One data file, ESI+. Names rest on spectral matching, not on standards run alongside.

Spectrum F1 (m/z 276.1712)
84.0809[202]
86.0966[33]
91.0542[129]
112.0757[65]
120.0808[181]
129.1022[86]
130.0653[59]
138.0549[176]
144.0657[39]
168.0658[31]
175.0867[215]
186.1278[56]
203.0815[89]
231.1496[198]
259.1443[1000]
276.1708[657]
The ion is C15H22N3O2+. Class: Carboxylic acids and derivatives. Eluted at 40 s.
Chance of each structure for C15H21N3O2 [M+H]+: 3-(4-aminobutyl)-6-benzylpiperazine-2,5-dione, NCCCCC1NC(=O)C(Cc2ccccc2)NC1=O, p=41%; something else, p=59%
Peak formulas, by exact mass: 276.1708 precursor; 259.1443 C15H19N2O2+; 231.1496 C14H19N2O+; 203.0815 C11H11N2O2+; 186.1278 C13H16N+; 175.0867 C10H11N2O+; 138.0549 C7H8NO2+; 130.0653 C9H8N+; 129.1022 C6H13N2O+; 120.0808 C8H10N+; 112.0757 C6H10NO+; 91.0542 C7H7+; 84.0809 C5H10N+

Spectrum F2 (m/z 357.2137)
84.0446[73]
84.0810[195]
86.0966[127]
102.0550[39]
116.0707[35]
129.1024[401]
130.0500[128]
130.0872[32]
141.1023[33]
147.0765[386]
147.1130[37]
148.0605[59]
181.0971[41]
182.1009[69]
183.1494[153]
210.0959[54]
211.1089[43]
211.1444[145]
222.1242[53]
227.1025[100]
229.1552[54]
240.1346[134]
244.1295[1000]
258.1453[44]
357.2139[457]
C16H29N4O5+; most likely C16H28N4O5 as [M+H]+. No structure assigned. Eluted at 40 s.
Chance of each structure for C16H28N4O5 [M+H]+: Leu-Pro-Gln, CC(C)CC(N)C(=O)N1CCCC1C(=O)NC(CCC(N)=O)C(=O)O, p=19%; Ile-Pro-Gln, CCC(C)C(N)C(=O)N1CCCC1C(=O)NC(CCC(N)=O)C(=O)O, p=15%; something else, p=66%
Peak formulas, by exact mass: 357.2139 precursor; 258.1453 C11H20N3O4+; 244.1295 C10H18N3O4+; 240.1346 C11H18N3O3+; 229.1552 C11H21N2O3+; 227.1025 C10H15N2O4+; 222.1242 C11H16N3O2+; 211.1444 C11H19N2O2+; 211.1089 C10H15N2O3+; 183.1494 C10H19N2O+; 181.0971 C9H13N2O2+; 148.0605 C5H10NO4+; 147.0765 C5H11N2O3+; 130.0500 C5H8NO3+; 129.1024 C6H13N2O+; 86.0966 C5H12N+; 84.0810 C5H10N+; 84.0446 C4H6NO+

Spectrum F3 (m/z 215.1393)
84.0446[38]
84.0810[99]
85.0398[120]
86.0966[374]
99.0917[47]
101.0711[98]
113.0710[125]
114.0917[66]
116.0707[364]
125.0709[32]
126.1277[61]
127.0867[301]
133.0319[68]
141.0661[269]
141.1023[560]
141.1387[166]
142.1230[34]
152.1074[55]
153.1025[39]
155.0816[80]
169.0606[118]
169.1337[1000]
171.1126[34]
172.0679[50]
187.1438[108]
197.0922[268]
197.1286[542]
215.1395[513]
The ion is C10H19N2O3+. May be an in-source fragment. Eluted at 44 s.
Peak formulas, by exact mass: 215.1395 precursor; 197.1286 C10H17N2O2+; 187.1438 C9H19N2O2+; 169.1337 C9H17N2O+; 155.0816 C7H11N2O2+; 152.1074 C9H14NO+; 141.1387 C8H17N2+; 141.1023 C7H13N2O+; 141.0661 C6H9N2O2+; 127.0867 C6H11N2O+; 126.1277 C8H16N+; 116.0707 C5H10NO2+; 114.0917 C6H12NO+; 113.0710 C5H9N2O+; 101.0711 C4H9N2O+; 99.0917 C5H11N2+; 86.0966 C5H12N+; 85.0398 C3H5N2O+; 84.0810 C5H10N+

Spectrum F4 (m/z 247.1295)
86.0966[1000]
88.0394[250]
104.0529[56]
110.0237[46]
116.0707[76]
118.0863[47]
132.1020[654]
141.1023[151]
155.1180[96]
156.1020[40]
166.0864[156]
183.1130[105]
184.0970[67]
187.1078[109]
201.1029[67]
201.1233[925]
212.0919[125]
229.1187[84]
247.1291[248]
Level 3: C10H18N2O5 | [M+H]+ | aspartylleucine or isomer | CC(C)CC(NC(=O)C(N)CC(=O)O)C(=O)O. (Organic acids and derivatives / Carboxylic acids and derivatives). Eluted at 44 s.
Peak formulas, by exact mass: 247.1291 precursor; 229.1187 C10H17N2O4+; 212.0919 C10H14NO4+; 201.1233 C9H17N2O3+; 187.1078 C8H15N2O3+; 184.0970 C9H14NO3+; 183.1130 C9H15N2O2+; 166.0864 C9H12NO2+; 156.1020 C8H14NO2+; 155.1180 C8H15N2O+; 141.1023 C7H13N2O+; 132.1020 C6H14NO2+; 116.0707 C5H10NO2+; 110.0237 C5H4NO2+; 88.0394 C3H6NO2+; 86.0966 C5H12N+

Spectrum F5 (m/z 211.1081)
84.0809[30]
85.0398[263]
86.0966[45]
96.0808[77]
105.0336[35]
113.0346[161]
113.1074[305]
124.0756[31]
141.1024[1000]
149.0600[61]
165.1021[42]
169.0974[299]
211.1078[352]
The ion is C10H15N2O3+. Class: Carboxylic acids and derivatives. Eluted at 40 s.
Chance of each structure for C10H14N2O3 [M+H]+: 1-acetyl-3-(2-methylpropylidene)piperazine-2,5-dione, CC(=O)N1CC(=O)NC(=CC(C)C)C1=O, p=16%; something else, p=84%
Peak formulas, by exact mass: 211.1078 precursor; 169.0974 C8H13N2O2+; 165.1021 C9H13N2O+; 149.0600 C9H9O2+; 141.1024 C7H13N2O+; 113.1074 C6H13N2+; 113.0346 C4H5N2O2+; 96.0808 C6H10N+; 86.0966 C5H12N+; 85.0398 C3H5N2O+

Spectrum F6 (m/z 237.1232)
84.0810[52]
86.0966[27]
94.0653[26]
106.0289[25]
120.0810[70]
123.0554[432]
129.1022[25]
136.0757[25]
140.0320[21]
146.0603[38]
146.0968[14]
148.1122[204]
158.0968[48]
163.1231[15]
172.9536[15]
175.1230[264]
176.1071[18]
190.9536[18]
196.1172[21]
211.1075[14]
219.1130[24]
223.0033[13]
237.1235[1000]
The ion is C12H17N2O3+. Eluted at 43 s.
Chance of each structure for C12H17N2O3 [M]+: NC(=O)c1ccc[n+](CCCCCC(=O)O)c1 (in silico), p=12%; something else, p=88%
Peak formulas, by exact mass: 237.1235 precursor; 219.1130 C12H15N2O2+; 176.1071 C11H14NO+; 175.1230 C11H15N2+; 158.0968 C11H12N+; 148.1122 C10H14N+; 146.0603 C9H8NO+; 136.0757 C8H10NO+; 129.1022 C6H13N2O+; 123.0554 C6H7N2O+; 120.0810 C8H10N+; 106.0289 C6H4NO+; 94.0653 C6H8N+; 86.0966 C5H12N+; 84.0810 C5H10N+

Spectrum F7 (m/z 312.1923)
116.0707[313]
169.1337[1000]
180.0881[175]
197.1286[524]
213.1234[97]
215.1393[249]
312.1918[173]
The ion is C15H26N3O4+. May be an in-source fragment. Eluted at 44 s.
Peak formulas, by exact mass: 312.1918 precursor; 215.1393 C10H19N2O3+; 213.1234 C10H17N2O3+; 197.1286 C10H17N2O2+; 169.1337 C9H17N2O+; 116.0707 C5H10NO2+

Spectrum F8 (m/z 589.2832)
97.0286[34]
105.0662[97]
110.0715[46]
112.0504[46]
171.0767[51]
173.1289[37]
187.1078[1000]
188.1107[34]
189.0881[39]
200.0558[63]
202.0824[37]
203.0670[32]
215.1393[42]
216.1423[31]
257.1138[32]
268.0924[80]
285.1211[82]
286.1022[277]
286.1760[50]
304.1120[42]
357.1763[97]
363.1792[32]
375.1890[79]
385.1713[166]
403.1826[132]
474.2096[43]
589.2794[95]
C24H41N6O11+; most likely C24H40N6O11 as [M+H]+. No structure assigned. Class: Carboxylic acids and derivatives. Eluted at 41 s.
Chance of each structure for C24H40N6O11 [M+H]+: CC(NC(=O)C1CCCN1C(=O)C(NC(=O)C(NC(=O)C(CC(=O)O)NC(=O)C(N)CO)C(C)O)C(C)C)C(=O)O (in silico), p=11%; something else, p=89%
Peak formulas, by exact mass: 589.2794 precursor; 474.2096 C20H32N3O10+; 403.1826 C16H27N4O8+; 375.1890 C15H27N4O7+; 286.1760 C13H24N3O4+; 268.0924 C11H14N3O5+; 215.1393 C10H19N2O3+; 200.0558 C8H10NO5+; 187.1078 C8H15N2O3+; 171.0767 C7H11N2O3+; 112.0504 C4H6N3O+; 110.0715 C5H8N3+; 105.0662 C3H9N2O2+

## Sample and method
Source: Bacillus subtilis
Instrument: Q Exactive
Preparation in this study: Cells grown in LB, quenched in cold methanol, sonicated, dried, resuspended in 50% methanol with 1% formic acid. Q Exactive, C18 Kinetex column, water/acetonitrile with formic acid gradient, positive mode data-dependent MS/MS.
Study: Bacillus-Fungus interaction IV
